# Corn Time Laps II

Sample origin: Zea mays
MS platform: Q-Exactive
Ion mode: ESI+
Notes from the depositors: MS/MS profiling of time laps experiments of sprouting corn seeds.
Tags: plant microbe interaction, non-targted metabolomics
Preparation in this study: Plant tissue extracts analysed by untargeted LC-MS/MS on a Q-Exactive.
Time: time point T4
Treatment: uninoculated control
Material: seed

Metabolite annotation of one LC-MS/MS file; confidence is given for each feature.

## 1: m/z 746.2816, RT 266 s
91.0541 2
107.0490 2
119.0489 10 C8H7O+
147.0441 100 C9H7O2+
167.0703 6 C9H11O3+
229.0856 5 C14H13O3+
231.1019 2
291.1016 8 C19H15O3+
319.0965 6 C20H15O4+
323.1266 3
336.1003 2
337.1079 2
351.1230 13 C21H19O5+
352.1316 2
368.1253 5
383.1493 80 C22H23O6+
-> Ion C40H44NO13+, likely [M+NH4]+ of C40H40O13; structure open.
Chance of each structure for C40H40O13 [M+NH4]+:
  COc1cc(C2OC(c3cc(OC)c(O)c(OC)c3)C(COC(=O)C=Cc3ccc(O)cc3)C2COC(=O)C=Cc2ccc(O)cc2)cc(OC)c1O (0.30)
  COc1cc(C2OC(c3cc(OC)c(O)c(OC)c3)C(COC(=O)C=Cc3ccc(O)cc3)C2COC(=O)C=Cc2ccc(O)cc2)cc(CO)c1O (0.07)
  not listed (0.63)

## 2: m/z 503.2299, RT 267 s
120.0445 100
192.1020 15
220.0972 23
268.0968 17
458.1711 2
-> Unassigned.

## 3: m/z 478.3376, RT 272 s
81.0335 5 C5H5O+
81.0701 5 C6H9+
84.0446 12 C4H6NO+
85.0285 3
86.0601 22 C4H8NO+
95.0855 6 C7H11+
97.0285 17 C5H5O2+
98.0602 5 C5H8NO+
102.0550 7 C4H8NO2+
109.1012 3
110.0600 3
126.0551 6 C6H8NO2+
138.0550 5 C7H8NO2+
140.0704 5 C7H10NO2+
144.0656 8 C6H10NO3+
156.0658 4 C7H10NO3+
168.0654 4 C8H10NO3+
170.0813 7 C8H12NO3+
186.0764 14 C8H12NO4+
188.0921 15 C8H14NO4+
204.0869 12 C8H14NO5+
206.1025 90 C8H16NO5+
280.2628 4
298.2730 5 C18H36NO2+
304.2637 4
316.2837 5 C18H38NO3+
322.2747 10
340.2849 27 C20H38NO3+
364.2841 3
382.2936 7 C22H40NO4+ (loss of C2H8O4)
394.2965 5 C23H40NO4+ (loss of CH8O4)
406.2956 4 C24H40NO4+ (loss of H8O4)
424.3059 18 C24H42NO5+ (loss of 3 H2O)
442.3164 49 C24H44NO6+ (loss of 2 H2O)
460.3270 100 C24H46NO7+ (loss of H2O)
478.3377 56 precursor
-> Ion C24H48NO8+, likely [M+H]+ of C24H47NO8; structure open.

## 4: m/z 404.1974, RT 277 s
81.0703 3
130.0651 15 C9H8N+
134.0600 76 C8H8NO+
144.0808 5 C10H10N+
151.0868 55 C8H11N2O+
158.0601 2
161.0711 6 C9H9N2O+
162.0552 18 C9H8NO2+
170.0601 8 C11H8NO+
177.0660 8 C9H9N2O2+
183.1041 2
184.1121 20 C13H14N+
186.0550 8 C11H8NO2+
196.1119 10 C14H14N+
198.0555 3
198.1279 100 C14H16N+
201.0659 14 C11H9N2O2+
208.1128 2
212.1081 2
226.1234 7 C15H16NO+
229.1433 3
236.1075 11 C16H14NO+
263.1186 16 C17H15N2O+
269.1744 5
273.1023 7 C18H13N2O+
275.1173 20 C18H15N2O+
287.1177 2
291.1119 13 C18H15N2O2+
318.1234 30 C19H16N3O2+ (loss of C5H10O)
319.1073 35 C19H15N2O3+ (loss of C5H11N)
330.1237 13 C20H16N3O2+ (loss of C4H10O)
331.1803 4 C22H23N2O+ (loss of C2H3NO2)
348.1343 7 C20H18N3O3+ (loss of C4H8)
359.1746 9 C23H23N2O2+ (loss of CH3NO)
386.1867 16 C24H24N3O2+ (loss of H2O)
387.1705 22 C24H23N2O3+ (loss of NH3)
-> Ion C24H26N3O3+, likely [M+H]+ of C24H25N3O3; structure open.
Chance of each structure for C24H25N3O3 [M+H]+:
  C=CC(C)(C)C12CC3(O)C(=O)N(C)c4ccccc4C(=O)N3C1Nc1ccccc12 (0.12)
  CC(C)=CCn1cc(CC2(O)NC(=O)c3ccccc3N(C)C2=O)c2ccccc21 (in silico) (0.03)
  not listed (0.85)

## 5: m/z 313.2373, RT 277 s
79.0543 25 C6H7+
81.0700 62 C6H9+
83.0856 26 C6H11+
91.0542 17 C7H7+
93.0698 47 C7H9+
95.0856 100 C7H11+
97.0650 8 C6H9O+
97.1012 8 C7H13+
99.0806 6 C6H11O+
105.0699 7 C8H9+
107.0855 41 C8H11+
109.1012 26 C8H13+
111.0806 8 C7H11O+
113.0960 20 C7H13O+
115.0751 7
117.0699 7 C9H9+
119.0856 18 C9H11+
121.1014 61 C9H13+
123.1170 8 C9H15+
131.0853 17 C10H11+
133.1009 21 C10H13+
135.1171 42 C10H15+
137.0966 7 C9H13O+
139.1113 7 C9H15O+
145.1015 9 C11H13+
147.1165 20 C11H15+
149.1326 26 C11H17+
159.1165 16 C12H15+
173.1323 42
187.1486 9
191.1416 6
209.1534 9
241.1943 8 C18H25+ (loss of H8O4)
259.2047 16 C18H27O+ (loss of 3 H2O)
277.2160 76 C18H29O2+ (loss of 2 H2O)
295.2252 6 C18H31O3+ (loss of H2O)
-> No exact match. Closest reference: FA 18:2;O3 ([M+H-H2O]+ 311.2217), shifted by +2.0157 (+H2). (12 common, 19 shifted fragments) That gives C18H33O4+. Reads as two more hydrogens (a reduced form). The formula is firmer than the structure.

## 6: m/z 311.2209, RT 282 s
79.0545 16 C6H7+
81.0339 5
81.0700 33 C6H9+
83.0493 22
91.0543 8
93.0697 25 C7H9+
95.0492 15 C6H7O+
95.0856 72 C7H11+
99.0442 17
99.0805 50 C6H11O+
105.0701 7 C8H9+
107.0855 6 C8H11+
109.0650 12 C7H9O+
109.1012 30 C8H13+
119.0858 27 C9H11+
121.1014 5 C9H13+
123.0805 14 C8H11O+
133.1016 27 C10H13+
135.1166 5 C10H15+
137.0959 28 C9H13O+
139.1119 26 C9H15O+
149.1327 6 C11H17+
151.1117 46 C10H15O+
155.1069 65
159.1167 8 C12H15+
161.0970 7 C11H13O+
163.1123 5 C11H15O+
165.1277 14 C11H17O+
177.1275 18 C12H17O+
195.1384 27 C12H19O2+
247.2048 15 C17H27O+ (loss of CH2O2 + H2O)
251.2001 7
275.2010 36 C18H27O2+ (loss of 2 H2O)
293.2112 100 C18H29O3+ (loss of H2O)
293.2671 23
311.2195 7 precursor
-> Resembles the [M+H]+ spectrum of FA 18:2;O (m/z 297.2424); the precursor differs by +O -H2. (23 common, 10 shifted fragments) Ion C18H31O4+, neutral C18H30O4. Treat the relationship as a lead only.

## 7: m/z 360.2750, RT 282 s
79.0545 5 C6H7+
81.0701 10 C6H9+
83.0494 5 C5H7O+
85.0284 8 C4H5O2+
88.0759 31
91.0545 4 C7H7+
93.0701 8 C7H9+
95.0493 7 C6H7O+
95.0856 14 C7H11+
97.1013 2
99.0440 8 C5H7O2+
99.0805 49 C6H11O+
107.0858 7 C8H11+
109.1012 11 C8H13+
117.0702 4 C9H9+
119.0856 7 C9H11+
121.1015 3
123.0804 2
125.0964 5 C8H13O+
133.1015 7 C10H13+
135.1170 6 C10H15+
137.0964 11 C9H13O+
145.0496 5 C6H9O4+
149.1328 7 C11H17+
151.1121 34 C10H15O+
155.1070 19 C9H15O2+
159.1172 7 C12H15+
167.1432 7 C11H19O+
173.1172 10 C9H17O3+
177.1277 11 C12H17O+
189.1123 5 C9H17O4+
195.1382 33 C12H19O2+
247.2061 5 C17H27O+
275.2009 19 C18H27O2+ (loss of CH11NO3)
293.2110 100 C18H29O3+ (loss of CH9NO2)
325.2392 4 C19H33O4+ (loss of H2O + NH3)
-> The ion is C19H38NO5+.

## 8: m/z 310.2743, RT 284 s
81.0700 8 C6H9+
93.0701 8 C7H9+
95.0856 6 C7H11+
107.0856 2
121.1009 4 C9H13+
124.0757 7 C7H10NO+
135.1169 4
262.2528 5 C18H32N+ (loss of CH4O2)
264.2683 6 C18H34N+ (loss of CH2O2)
274.2535 13 C19H32N+ (loss of 2 H2O)
292.2633 100 C19H34NO+ (loss of H2O)
310.2739 55 precursor
-> The ion is C19H36NO2+.

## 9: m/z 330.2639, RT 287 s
79.0544 28 C6H7+
81.0336 9 C5H5O+
81.0701 100 C6H9+
83.0493 11 C5H7O+
83.0857 29 C6H11+
91.0544 20 C7H7+
93.0700 48 C7H9+
95.0492 14 C6H7O+
95.0856 49 C7H11+
97.0649 12 C6H9O+
97.1012 19 C7H13+
105.0700 23 C8H9+
107.0856 31 C8H11+
109.1013 84 C8H13+
111.0805 20 C7H11O+
119.0856 31 C9H11+
121.1013 24 C9H13+
123.1169 30 C9H15+
125.0962 22 C8H13O+
133.1012 19 C10H13+
135.1169 17 C10H15+
137.0962 20 C9H13O+
139.1118 17 C9H15O+
147.1169 20 C11H15+
149.1327 14 C11H17+
153.0914 9 C9H13O2+
153.1277 10 C10H17O+
155.1068 53 C9H15O2+
161.1326 20 C12H17+
165.1276 11 C11H17O+
173.1175 74 C9H17O3+
193.1225 15
211.1330 13
259.2057 9 C18H27O+ (loss of H9NO3)
277.2159 63 C18H29O2+ (loss of 2 H2O + NH3)
295.2264 34 C18H31O3+ (loss of H2O + NH3)
-> Ion C18H36NO4+, likely [M+NH4]+ of C18H32O4; structure open.

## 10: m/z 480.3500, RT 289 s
80.0497 4
81.0337 4
81.0702 4 C6H9+
84.0446 13 C4H6NO+
86.0602 22 C4H8NO+
97.0286 16 C5H5O2+
98.0601 7 C5H8NO+
102.0552 8 C4H8NO2+
110.0599 4
114.0552 6 C5H8NO2+
122.0603 4
126.0553 6 C6H8NO2+
138.0552 6 C7H8NO2+
144.0658 6 C6H10NO3+
156.0656 5 C7H10NO3+
168.0660 5 C8H10NO3+
170.0816 7 C8H12NO3+
186.0762 12 C8H12NO4+
188.0919 13 C8H14NO4+
204.0865 11 C8H14NO5+
206.1026 95 C8H16NO5+
265.2528 6
282.2793 6 C18H36NO+
300.2890 5 C18H38NO2+
306.2783 6
318.3002 6 C18H40NO3+
324.2896 15
342.3008 28 C20H40NO3+
366.3003 4 C22H40NO3+
384.3116 7 C22H42NO4+ (loss of C2H8O4)
396.3114 5 C23H42NO4+ (loss of CH8O4)
408.3121 5 C24H42NO4+ (loss of H8O4)
426.3221 18 C24H44NO5+ (loss of 3 H2O)
444.3325 47 C24H46NO6+ (loss of 2 H2O)
462.3428 100 C24H48NO7+ (loss of H2O)
480.3536 61 precursor
-> Ion C24H50NO8+, likely [M+H]+ of C24H49NO8; structure open.

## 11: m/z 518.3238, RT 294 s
86.0965 20 C5H12N+
104.1069 83 C5H14NO+
124.9998 9 C2H6O4P+
184.0733 100 C5H15NO4P+
500.3132 7 C26H47NO6P+ (loss of H2O)
518.3240 15 precursor
-> Level 3: LPC 18:3 | C26H48NO7P | [M+H]+. Double-bond position and branching are not determined.

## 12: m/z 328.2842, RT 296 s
79.0542 6 C6H7+
81.0700 16 C6H9+
83.0856 7 C6H11+
86.0601 12 C4H8NO+
90.0551 2 C3H8NO2+
91.0542 4 C7H7+
93.0699 9 C7H9+
94.0654 4 C6H8N+
95.0855 21 C7H11+
96.0809 3 C6H10N+
97.0648 2 C6H9O+
97.1013 5 C7H13+
100.0753 2 C5H10NO+
102.0547 2 C4H8NO2+
105.0698 3 C8H9+
107.0855 7 C8H11+
109.1011 9 C8H13+
112.0757 2 C6H10NO+
119.0858 5 C9H11+
121.1012 7 C9H13+
123.1168 4 C9H15+
130.0863 7 C6H12NO2+
133.1011 4 C10H13+
135.1167 4 C10H15+
137.1320 2 C10H17+
250.2533 5 C17H32N+ (loss of C2H6O3)
262.2525 8 C18H32N+ (loss of CH6O3)
263.2367 3 C18H31O+ (loss of CH7NO2)
264.2682 3 C18H34N+ (loss of CH2O2 + H2O)
274.2518 2 C19H32N+ (loss of 3 H2O)
280.2631 24 C18H34NO+ (loss of CH4O2)
282.2069 3
292.2630 14 C19H34NO+ (loss of 2 H2O)
298.2738 11 C18H36NO2+ (loss of CH2O)
310.2734 22 C19H36NO2+ (loss of H2O)
328.2844 100 precursor
-> The ion is C19H38NO3+.

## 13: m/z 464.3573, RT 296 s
81.0701 6 C6H9+
83.0855 4
84.0445 13 C4H6NO+
86.0601 5 C4H8NO+
95.0855 9 C7H11+
97.0285 18 C5H5O2+
97.1012 4
98.0601 3
102.0550 8 C4H8NO2+
109.1013 4
126.0549 4
127.0391 3
144.0656 7 C6H10NO3+
156.0655 4
186.0761 6 C8H12NO4+
204.0865 4 C8H14NO5+
254.2846 4 C17H36N+
266.2836 6 C18H36N+
278.2838 12
284.2944 27 C18H38NO+
296.2943 4 C19H38NO+
302.3053 5 C18H40NO2+
308.2943 29
320.2939 4 C21H38NO+
322.3097 3
326.3051 41 C20H40NO2+
338.3052 3
350.3052 7 C22H40NO2+
368.3163 11 C22H42NO3+ (loss of C2H8O4)
380.3154 10 C23H42NO3+ (loss of CH8O4)
392.3174 5 C24H42NO3+ (loss of H8O4)
398.3270 6 C23H44NO4+ (loss of CH6O3)
410.3265 23 C24H44NO4+ (loss of 3 H2O)
428.3373 75 C24H46NO5+ (loss of 2 H2O)
446.3476 100 C24H48NO6+ (loss of H2O)
464.3584 24 precursor
-> Ion C24H50NO7+, likely [M+H]+ of C24H49NO7; structure open.

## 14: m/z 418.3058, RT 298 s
93.0449 2
95.0603 3
110.0713 100 C5H8N3+
156.0769 70 C6H10N3O2+
372.3008 6 C23H38N3O+ (loss of CH2O2)
400.2947 3
418.3060 39 precursor
-> Ion C24H40N3O3+, likely [M+H]+ of C24H39N3O3; structure open. Class: Carboxylic acids and derivatives.

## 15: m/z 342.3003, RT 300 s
79.0544 2
81.0700 9 C6H9+
83.0858 4 C6H11+
86.0602 3
88.0758 100 C4H10NO+
90.0550 3
93.0699 4 C7H9+
95.0855 12 C7H11+
97.1011 4
105.0701 3
107.0856 3
109.1013 6 C8H13+
119.0856 3
121.1010 4
123.1169 3
133.1014 4
135.1164 2
250.2525 4 C17H32N+ (loss of C3H8O3)
262.2531 5 C18H32N+ (loss of C2H8O3)
268.2638 3
280.2632 46 C18H34NO+ (loss of C2H6O2)
298.2734 40 C18H36NO2+ (loss of C2H4O)
306.2788 2
324.2896 6 C20H38NO2+ (loss of H2O)
342.3006 55 precursor
-> The ion is C20H40NO3+.

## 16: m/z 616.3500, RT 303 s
81.0700 3
83.0857 2
85.1012 3
95.0491 3
95.0856 4 C7H11+
106.0651 5 C7H8N+
109.1011 2
122.0600 19 C7H8NO+
134.0600 4
140.0706 16 C7H10NO2+
152.0707 12 C8H10NO2+
170.0813 5 C8H12NO3+
188.0918 25 C8H14NO4+
206.1028 4 C8H16NO5+
220.0371 11 C7H11NO5P+
276.0632 4
294.0732 3
313.2731 100 C19H37O3+
339.2890 2
514.2927 24 C26H45NO7P+
532.3035 29 C26H47NO8P+ (loss of CH8O4)
544.3043 2
557.1657 3
562.3161 3
580.3245 3
-> Ion C27H55NO12P+, likely [M+H]+ of C27H54NO12P; structure open. Class: Glycerophospholipids.
Chance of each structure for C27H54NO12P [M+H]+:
  CCCCCCCCCCCCCCCC(=O)OCC(O)COP(=O)(O)OCCNCC1(O)OCC(O)C(O)C1O (0.24)
  CCCCCCCCCCCCCCCC(=O)OC(CO)COP(=O)(O)OCCNCC1(O)OCC(O)C(O)C1O (0.09)
  not listed (0.67)

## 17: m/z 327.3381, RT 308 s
81.0700 9 C6H9+
83.0856 11 C6H11+
93.0699 7 C7H9+
95.0155 2
95.0856 16 C7H11+
109.1013 15 C8H13+
115.1111 2
119.0856 4
121.1012 2
123.1167 3
137.0963 4
173.1173 13
239.2370 2
256.2624 3
277.2126 3
310.3098 100 C20H40NO+ (loss of NH3)
327.3372 67 precursor
-> Ion C20H43N2O+, likely [M+H]+ of C20H42N2O; structure open. Class: Fatty Acyls.

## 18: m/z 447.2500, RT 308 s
79.0543 8 C6H7+
81.0700 36 C6H9+
91.0541 5 C7H7+
93.0698 20 C7H9+
95.0855 31 C7H11+
105.0698 7 C8H9+
107.0856 9 C8H11+
109.1014 7 C8H13+
112.9999 84 CH6O4P+
119.0854 9 C9H11+
121.1009 16 C9H13+
131.0851 5 C10H11+
133.1009 18 C10H13+
135.1168 10 C10H15+
147.1165 7 C11H15+
149.1319 4 C11H17+
163.1476 5 C12H19+
169.0262 100 C4H10O5P+
173.1319 6 C13H17+
226.0012 5
243.2104 9 C18H27+
261.2212 33 C18H29O+
270.0655 4
313.8186 4
335.2584 58 C21H35O3+
429.2424 5 C22H38O6P+ (loss of H2O)
-> Ion C22H40O7P+, likely [M+H]+ of C22H39O7P; structure open. Class: Glycerophospholipids.
Chance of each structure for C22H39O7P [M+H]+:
  CCC=CCC=CCC=CCCCCCCCC(=O)OCC(O)COP(=O)(O)OC (in silico) (0.11)
  CCC=CCC=CCC=CCCCCCCCC(=O)OC(CO)COP(=O)(O)OC (in silico) (0.04)
  not listed (0.85)
